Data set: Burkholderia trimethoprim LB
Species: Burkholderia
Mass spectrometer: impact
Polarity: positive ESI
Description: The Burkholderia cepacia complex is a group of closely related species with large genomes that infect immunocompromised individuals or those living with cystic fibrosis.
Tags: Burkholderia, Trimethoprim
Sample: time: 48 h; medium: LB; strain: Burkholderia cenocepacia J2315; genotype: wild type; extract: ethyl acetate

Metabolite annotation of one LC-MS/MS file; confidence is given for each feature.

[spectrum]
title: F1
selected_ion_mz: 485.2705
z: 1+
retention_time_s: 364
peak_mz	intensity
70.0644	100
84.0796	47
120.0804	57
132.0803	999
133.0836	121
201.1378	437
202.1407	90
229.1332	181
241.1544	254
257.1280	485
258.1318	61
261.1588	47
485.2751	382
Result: Composition C26H37N4O5+; not identified further.
Assigned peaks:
- m/z 485.2751 precursor
- m/z 261.1588 C15H21N2O2+
- m/z 257.1280 C15H17N2O2+
- m/z 241.1544 C12H21N2O3+
- m/z 229.1332 C14H17N2O+
- m/z 201.1378 C13H17N2+
- m/z 132.0803 C9H10N+
- m/z 120.0804 C8H10N+
- m/z 70.0644 C4H8N+

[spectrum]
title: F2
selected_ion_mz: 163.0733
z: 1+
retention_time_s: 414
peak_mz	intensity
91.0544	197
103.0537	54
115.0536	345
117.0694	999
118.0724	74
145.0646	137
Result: C10H11O2+; most likely C10H10O2 as [M+H]+. No structure assigned.
Assigned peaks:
- m/z 145.0646 C10H9O+ (loss of H2O)
- m/z 117.0694 C9H9+ (loss of CH2O2)
- m/z 115.0536 C9H7+ (loss of CH4O2)
- m/z 103.0537 C8H7+ (loss of C2H4O2)
- m/z 91.0544 C7H7+ (loss of C3H4O2)

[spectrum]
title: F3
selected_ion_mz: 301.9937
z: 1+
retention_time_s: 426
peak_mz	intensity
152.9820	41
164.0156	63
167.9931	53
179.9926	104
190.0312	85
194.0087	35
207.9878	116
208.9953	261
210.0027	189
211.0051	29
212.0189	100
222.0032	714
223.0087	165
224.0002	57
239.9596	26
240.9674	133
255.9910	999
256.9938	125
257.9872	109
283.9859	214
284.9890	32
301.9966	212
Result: C11H12NO3S3+; most likely C11H11NO3S3 as [M+H]+. No structure assigned.
Assigned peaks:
- m/z 301.9966 precursor
- m/z 283.9859 C11H10NO2S3+ (loss of H2O)
- m/z 255.9910 C10H10NOS3+ (loss of CH2O2)
- m/z 240.9674 C9H7NOS3+•
- m/z 222.0032 C10H8NOS2+ (loss of CH4O2S)
- m/z 212.0189 C9H10NOS2+ (loss of C2H2O2S)
- m/z 208.9953 C9H7NOS2+•
- m/z 207.9878 C9H6NOS2+ (loss of C2H6O2S)
- m/z 190.0312 C10H8NOS+
- m/z 179.9926 C8H6NS2+
- m/z 167.9931 C7H6NS2+
- m/z 164.0156 C8H6NOS+
- m/z 152.9820 C7H5S2+

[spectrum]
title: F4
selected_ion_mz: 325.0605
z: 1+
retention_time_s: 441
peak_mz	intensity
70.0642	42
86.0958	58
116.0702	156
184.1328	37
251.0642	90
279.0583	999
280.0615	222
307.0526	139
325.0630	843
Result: C17H13N2O3S+; most likely C17H12N2O3S as [M+H]+. No structure assigned.
Assigned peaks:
- m/z 325.0630 precursor
- m/z 307.0526 C17H11N2O2S+ (loss of H2O)
- m/z 279.0583 C16H11N2OS+ (loss of CH2O2)
- m/z 251.0642 C15H11N2S+ (loss of C2H2O3)

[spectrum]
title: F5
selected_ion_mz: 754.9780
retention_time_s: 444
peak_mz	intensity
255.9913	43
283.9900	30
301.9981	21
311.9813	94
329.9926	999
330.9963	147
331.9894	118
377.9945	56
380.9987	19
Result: No annotation.

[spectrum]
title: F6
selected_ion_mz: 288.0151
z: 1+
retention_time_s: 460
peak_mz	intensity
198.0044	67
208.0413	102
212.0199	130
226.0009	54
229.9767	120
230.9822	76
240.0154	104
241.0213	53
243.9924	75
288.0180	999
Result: C11H14NO2S3+; most likely C11H13NO2S3 as [M+H]+. No structure assigned.
Assigned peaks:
- m/z 288.0180 precursor
- m/z 243.9924 C9H10NOS3+ (loss of C2H4O)
- m/z 241.0213 C10H11NO2S2+•
- m/z 229.9767 C8H8NOS3+ (loss of C3H6O)
- m/z 212.0199 C9H10NOS2+ (loss of C2H4OS)
- m/z 208.0413 C10H10NO2S+ (loss of CH4S2)
- m/z 198.0044 C8H8NOS2+ (loss of C3H6OS)

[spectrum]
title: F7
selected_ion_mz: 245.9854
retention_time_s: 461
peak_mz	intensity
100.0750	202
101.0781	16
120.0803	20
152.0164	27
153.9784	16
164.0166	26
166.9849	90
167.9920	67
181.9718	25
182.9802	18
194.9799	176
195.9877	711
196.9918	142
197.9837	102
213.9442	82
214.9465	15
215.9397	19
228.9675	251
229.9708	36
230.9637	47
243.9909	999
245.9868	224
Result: Not annotated.

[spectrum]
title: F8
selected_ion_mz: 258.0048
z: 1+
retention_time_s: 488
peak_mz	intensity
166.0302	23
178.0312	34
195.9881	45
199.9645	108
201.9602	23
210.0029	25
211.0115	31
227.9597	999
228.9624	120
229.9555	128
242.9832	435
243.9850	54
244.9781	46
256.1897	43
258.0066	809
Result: C10H12NOS3+; most likely C10H11NOS3 as [M+H]+. No structure assigned.
Assigned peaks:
- m/z 258.0066 precursor
- m/z 242.9832 C9H9NOS3+•
- m/z 227.9597 C8H6NOS3+ (loss of C2H6)
- m/z 199.9645 C7H6NS3+ (loss of C3H6O)
- m/z 195.9881 C8H6NOS2+ (loss of C2H6S)
Structure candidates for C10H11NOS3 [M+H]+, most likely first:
- CSc1cc(O)c(SC)c2sc(C)nc12 (in silico) (0.09)
- COc1cc(SC)c2nc(SC)sc2c1 (in silico) (0.09)
- something else (0.82)

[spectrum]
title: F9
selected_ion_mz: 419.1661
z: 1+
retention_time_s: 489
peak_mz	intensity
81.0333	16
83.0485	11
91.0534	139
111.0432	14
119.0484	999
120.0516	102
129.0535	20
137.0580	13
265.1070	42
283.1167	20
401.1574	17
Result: Composition C22H27O8+; not identified further. Class: Benzene and substituted derivatives.
Assigned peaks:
- m/z 265.1070 C14H17O5+
- m/z 119.0484 C8H7O+
- m/z 91.0534 C7H7+
Structure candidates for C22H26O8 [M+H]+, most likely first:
- Cc1ccc(C(=O)OCC(O)C(O)C(O)C(O)COC(=O)c2ccc(C)cc2)cc1 (in silico) (0.14)
- something else (0.86)

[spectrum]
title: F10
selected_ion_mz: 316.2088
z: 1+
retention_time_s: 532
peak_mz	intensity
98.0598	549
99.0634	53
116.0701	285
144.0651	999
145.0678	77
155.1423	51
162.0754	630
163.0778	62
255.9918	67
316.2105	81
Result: [M+H]+ of aminoadipic-acid-C10:0 (C16H29NO5); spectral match. CCCCCCCCCC(=O)NC(CCCC(=O)O)C(=O)O.
Assigned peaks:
- m/z 316.2105 precursor
- m/z 162.0754 C6H12NO4+ from *NC(CCCC(=O)O)C(=O)O
- m/z 155.1423 C10H19O+ from *C(=O)CCCCCCCCC
- m/z 144.0651 C6H10NO3+
- m/z 116.0701 C5H10NO2+
- m/z 98.0598 C5H8NO+

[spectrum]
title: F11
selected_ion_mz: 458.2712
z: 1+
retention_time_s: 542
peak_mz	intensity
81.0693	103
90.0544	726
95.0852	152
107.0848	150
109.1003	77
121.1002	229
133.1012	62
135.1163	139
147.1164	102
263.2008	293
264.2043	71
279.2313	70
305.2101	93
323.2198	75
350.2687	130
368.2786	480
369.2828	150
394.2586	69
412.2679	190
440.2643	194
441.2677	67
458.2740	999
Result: C23H40NO8+; most likely C23H39NO8 as [M+H]+. No structure assigned.
Assigned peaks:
- m/z 458.2740 precursor
- m/z 440.2643 C23H38NO7+ (loss of H2O)
- m/z 412.2679 C22H38NO6+ (loss of CH2O2)
- m/z 394.2586 C22H36NO5+ (loss of CH2O2 + H2O)
- m/z 368.2786 C21H38NO4+ (loss of C2H2O4)
- m/z 350.2687 C21H36NO3+
- m/z 323.2198 C19H31O4+
- m/z 305.2101 C19H29O3+
- m/z 279.2313 C18H31O2+
- m/z 263.2008 C17H27O2+
- m/z 147.1164 C11H15+
- m/z 135.1163 C10H15+
- m/z 133.1012 C10H13+
- m/z 121.1002 C9H13+
- m/z 109.1003 C8H13+
- m/z 107.0848 C8H11+
- m/z 95.0852 C7H11+
- m/z 90.0544 C3H8NO2+
- m/z 81.0693 C6H9+

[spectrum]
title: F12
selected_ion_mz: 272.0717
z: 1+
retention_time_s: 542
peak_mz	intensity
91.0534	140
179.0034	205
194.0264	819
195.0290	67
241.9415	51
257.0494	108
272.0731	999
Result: C15H14NO2S+; most likely C15H13NO2S as [M+H]+. No structure assigned.
Assigned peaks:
- m/z 272.0731 precursor
- m/z 257.0494 C14H11NO2S+•
- m/z 194.0264 C9H8NO2S+ (loss of C6H6)
- m/z 179.0034 C8H5NO2S+•
- m/z 91.0534 C7H7+
Structure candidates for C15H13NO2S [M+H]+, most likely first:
- metiazinic acid, CN1c2ccccc2Sc2ccc(CC(=O)O)cc21 (0.17)
- 2-benzyl-6-methyl-1-oxo-1,2-benzothiazol-3-one, Cc1ccc2c(c1)S(=O)N(Cc1ccccc1)C2=O (0.04)
- 6-methylsulfanyl-2-phenyl-4H-1,4-benzoxazin-3-one, CSc1ccc2c(c1)NC(=O)C(c1ccccc1)O2 (0.03)
- something else (0.76)

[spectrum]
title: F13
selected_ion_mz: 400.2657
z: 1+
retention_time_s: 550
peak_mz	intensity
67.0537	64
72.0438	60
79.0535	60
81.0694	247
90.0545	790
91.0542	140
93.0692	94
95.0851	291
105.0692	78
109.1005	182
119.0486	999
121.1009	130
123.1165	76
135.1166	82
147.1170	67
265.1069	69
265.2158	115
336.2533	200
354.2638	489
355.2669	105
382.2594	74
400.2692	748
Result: C21H38NO6+; most likely C21H37NO6 as [M+H]+. No structure assigned.
Assigned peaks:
- m/z 400.2692 precursor
- m/z 382.2594 C21H36NO5+ (loss of H2O)
- m/z 354.2638 C20H36NO4+ (loss of CH2O2)
- m/z 336.2533 C20H34NO3+ (loss of CH2O2 + H2O)
- m/z 265.2158 C17H29O2+
- m/z 147.1170 C11H15+
- m/z 135.1166 C10H15+
- m/z 123.1165 C9H15+
- m/z 121.1009 C9H13+
- m/z 119.0486 C8H7O+
- m/z 109.1005 C8H13+
- m/z 105.0692 C8H9+
- m/z 95.0851 C7H11+
- m/z 93.0692 C7H9+
- m/z 91.0542 C7H7+
- m/z 90.0545 C3H8NO2+
- m/z 81.0694 C6H9+
- m/z 79.0535 C6H7+
- m/z 72.0438 C3H6NO+
- m/z 67.0537 C5H7+

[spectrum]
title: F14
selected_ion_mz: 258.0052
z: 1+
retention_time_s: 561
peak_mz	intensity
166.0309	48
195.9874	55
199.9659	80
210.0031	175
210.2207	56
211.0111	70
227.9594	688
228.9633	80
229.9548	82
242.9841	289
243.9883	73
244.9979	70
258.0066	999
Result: C10H12NOS3+; most likely C10H11NOS3 as [M+H]+. No structure assigned. Class: Benzothiazoles.
Assigned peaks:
- m/z 258.0066 precursor
- m/z 242.9841 C9H9NOS3+•
- m/z 227.9594 C8H6NOS3+ (loss of C2H6)
- m/z 211.0111 C9H9NOS2+•
- m/z 210.0031 C9H8NOS2+ (loss of CH4S)
- m/z 199.9659 C7H6NS3+ (loss of C3H6O)
- m/z 195.9874 C8H6NOS2+ (loss of C2H6S)
- m/z 166.0309 C8H8NOS+ (loss of C2H4S2)
Structure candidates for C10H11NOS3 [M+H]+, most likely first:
- CSc1cc(O)c(SC)c2sc(C)nc12 (in silico) (0.09)
- COc1cc(SC)c2nc(SC)sc2c1 (in silico) (0.09)
- something else (0.82)

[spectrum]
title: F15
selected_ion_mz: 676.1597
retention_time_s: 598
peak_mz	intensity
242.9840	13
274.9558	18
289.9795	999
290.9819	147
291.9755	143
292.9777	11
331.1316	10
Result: Unassigned.

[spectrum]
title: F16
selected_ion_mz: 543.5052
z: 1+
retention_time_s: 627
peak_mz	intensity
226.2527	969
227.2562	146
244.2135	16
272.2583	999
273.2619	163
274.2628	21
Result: Composition C32H67N2O4+; not identified further.
Assigned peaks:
- m/z 272.2583 C16H34NO2+
- m/z 226.2527 C15H32N+

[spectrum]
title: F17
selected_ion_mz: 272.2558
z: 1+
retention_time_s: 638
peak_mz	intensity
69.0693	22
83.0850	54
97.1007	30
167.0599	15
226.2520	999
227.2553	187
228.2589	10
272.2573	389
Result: Composition C16H34NO2+; not identified further. Class: Carboxylic acids and derivatives.
Assigned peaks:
- m/z 272.2573 precursor
- m/z 226.2520 C15H32N+ (loss of CH2O2)
- m/z 83.0850 C6H11+

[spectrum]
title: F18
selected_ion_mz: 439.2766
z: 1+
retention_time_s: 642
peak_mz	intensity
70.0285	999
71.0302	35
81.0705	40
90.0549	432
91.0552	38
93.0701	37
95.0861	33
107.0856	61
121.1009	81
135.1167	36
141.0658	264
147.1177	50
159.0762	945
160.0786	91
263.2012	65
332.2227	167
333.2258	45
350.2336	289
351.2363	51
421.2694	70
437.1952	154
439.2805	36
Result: Best ion formula, uncertain: C23H39N2O6+.
Assigned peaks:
- m/z 439.2805 precursor
- m/z 421.2694 C23H37N2O5+ (loss of H2O)
- m/z 350.2336 C23H30N2O+•
- m/z 332.2227 C20H30NO3+
- m/z 159.0762 C6H11N2O3+
- m/z 141.0658 C6H9N2O2+
- m/z 121.1009 C9H13+
- m/z 107.0856 C8H11+
- m/z 90.0549 C3H8NO2+
- m/z 70.0285 C3H4NO+

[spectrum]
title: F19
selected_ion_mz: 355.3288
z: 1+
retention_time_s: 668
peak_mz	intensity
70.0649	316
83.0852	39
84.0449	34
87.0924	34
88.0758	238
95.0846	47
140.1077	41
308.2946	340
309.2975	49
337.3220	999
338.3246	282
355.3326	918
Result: C21H43N2O2+; most likely C21H42N2O2 as [M+H]+. No structure assigned.
Assigned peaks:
- m/z 355.3326 precursor
- m/z 337.3220 C21H41N2O+ (loss of H2O)
- m/z 308.2946 C20H38NO+ (loss of CH5NO)
- m/z 95.0846 C7H11+
- m/z 88.0758 C4H10NO+
- m/z 70.0649 C4H8N+

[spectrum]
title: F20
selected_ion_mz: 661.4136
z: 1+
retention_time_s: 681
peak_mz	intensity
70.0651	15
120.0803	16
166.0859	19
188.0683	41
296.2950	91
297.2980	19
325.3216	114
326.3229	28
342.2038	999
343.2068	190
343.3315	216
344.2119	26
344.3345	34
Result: Composition C38H58N2NaO6+; not identified further.
Assigned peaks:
- m/z 342.2038 C19H29NNaO3+
- m/z 325.3216 C20H41N2O+
- m/z 296.2950 C19H38NO+
- m/z 188.0683 C9H11NNaO2+

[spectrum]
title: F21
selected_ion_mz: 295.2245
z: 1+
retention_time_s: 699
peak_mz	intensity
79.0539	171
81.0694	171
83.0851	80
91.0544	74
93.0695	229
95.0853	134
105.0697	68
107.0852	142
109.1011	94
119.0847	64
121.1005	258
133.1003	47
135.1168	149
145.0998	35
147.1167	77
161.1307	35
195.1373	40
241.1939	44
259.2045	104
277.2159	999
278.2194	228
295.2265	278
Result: Composition C18H31O3+; not identified further.
Assigned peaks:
- m/z 295.2265 precursor
- m/z 277.2159 C18H29O2+ (loss of H2O)
- m/z 259.2045 C18H27O+ (loss of 2 H2O)
- m/z 241.1939 C18H25+ (loss of 3 H2O)
- m/z 195.1373 C12H19O2+
- m/z 147.1167 C11H15+
- m/z 135.1168 C10H15+
- m/z 133.1003 C10H13+
- m/z 121.1005 C9H13+
- m/z 119.0847 C9H11+
- m/z 109.1011 C8H13+
- m/z 107.0852 C8H11+
- m/z 105.0697 C8H9+
- m/z 95.0853 C7H11+
- m/z 93.0695 C7H9+
- m/z 91.0544 C7H7+
- m/z 83.0851 C6H11+
- m/z 81.0694 C6H9+
- m/z 79.0539 C6H7+

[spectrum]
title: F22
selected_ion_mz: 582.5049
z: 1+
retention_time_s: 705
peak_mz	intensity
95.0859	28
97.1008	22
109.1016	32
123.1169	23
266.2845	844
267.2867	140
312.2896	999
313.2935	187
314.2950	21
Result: Composition C35H68NO5+; not identified further.
Assigned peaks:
- m/z 312.2896 C19H38NO2+
- m/z 266.2845 C18H36N+

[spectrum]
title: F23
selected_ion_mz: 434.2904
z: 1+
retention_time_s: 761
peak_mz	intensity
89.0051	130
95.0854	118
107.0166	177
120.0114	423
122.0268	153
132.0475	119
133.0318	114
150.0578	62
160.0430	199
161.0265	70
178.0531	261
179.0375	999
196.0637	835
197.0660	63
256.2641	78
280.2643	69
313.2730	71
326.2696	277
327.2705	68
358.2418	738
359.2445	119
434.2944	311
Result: C22H44NO5S+; most likely C22H43NO5S as [M+H]+. No structure assigned.
Assigned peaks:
- m/z 434.2944 precursor
- m/z 358.2418 C19H36NO3S+ (loss of C3H8O2)
- m/z 326.2696 C19H36NO3+
- m/z 313.2730 C19H37O3+
- m/z 196.0637 C6H14NO4S+
- m/z 179.0375 C6H11O4S+
- m/z 178.0531 C6H12NO3S+
- m/z 161.0265 C6H9O3S+
- m/z 160.0430 C6H10NO2S+
- m/z 150.0578 C5H12NO2S+
- m/z 133.0318 C5H9O2S+
- m/z 132.0475 C5H10NOS+
- m/z 122.0268 C3H8NO2S+
- m/z 120.0114 C3H6NO2S+
- m/z 107.0166 C3H7O2S+
- m/z 95.0854 C7H11+
- m/z 89.0051 C3H5OS+
Structure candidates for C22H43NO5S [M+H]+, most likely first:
- CCCCCCCCCCCCCCCC(=O)NC(CSCC(O)CO)C(=O)O (0.50)
- CCCCCCCCCCCCCCCC(=O)NC(CSC(CO)CO)C(=O)O (0.09)
- something else (0.41)

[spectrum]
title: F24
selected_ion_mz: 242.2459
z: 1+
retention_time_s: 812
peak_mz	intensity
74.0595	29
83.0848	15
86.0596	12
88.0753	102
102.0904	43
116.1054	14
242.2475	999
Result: C15H32NO+; most likely C15H31NO as [M+H]+. No structure assigned. Class: Fatty Acyls.
Assigned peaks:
- m/z 242.2475 precursor
- m/z 102.0904 C5H12NO+
- m/z 88.0753 C4H10NO+
- m/z 86.0596 C4H8NO+
- m/z 83.0848 C6H11+
- m/z 74.0595 C3H8NO+
Structure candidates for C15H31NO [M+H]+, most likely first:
- Pentadecanamide, CCCCCCCCCCCCCCC(N)=O (0.47)
- something else (0.53)

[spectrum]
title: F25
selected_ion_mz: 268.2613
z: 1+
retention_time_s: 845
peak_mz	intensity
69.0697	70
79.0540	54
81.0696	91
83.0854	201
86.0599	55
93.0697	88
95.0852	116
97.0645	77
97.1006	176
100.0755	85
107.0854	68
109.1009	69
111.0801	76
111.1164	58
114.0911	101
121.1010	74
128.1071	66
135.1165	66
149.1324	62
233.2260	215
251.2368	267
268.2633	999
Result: Composition C17H34NO+; not identified further.
Assigned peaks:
- m/z 268.2633 precursor
- m/z 251.2368 C17H31O+ (loss of NH3)
- m/z 233.2260 C17H29+ (loss of H2O + NH3)
- m/z 135.1165 C10H15+
- m/z 128.1071 C7H14NO+
- m/z 121.1010 C9H13+
- m/z 114.0911 C6H12NO+
- m/z 111.1164 C8H15+
- m/z 111.0801 C7H11O+
- m/z 109.1009 C8H13+
- m/z 107.0854 C8H11+
- m/z 100.0755 C5H10NO+
- m/z 97.1006 C7H13+
- m/z 97.0645 C6H9O+
- m/z 95.0852 C7H11+
- m/z 93.0697 C7H9+
- m/z 86.0599 C4H8NO+
- m/z 83.0854 C6H11+
- m/z 81.0696 C6H9+
- m/z 79.0540 C6H7+
- m/z 69.0697 C5H9+
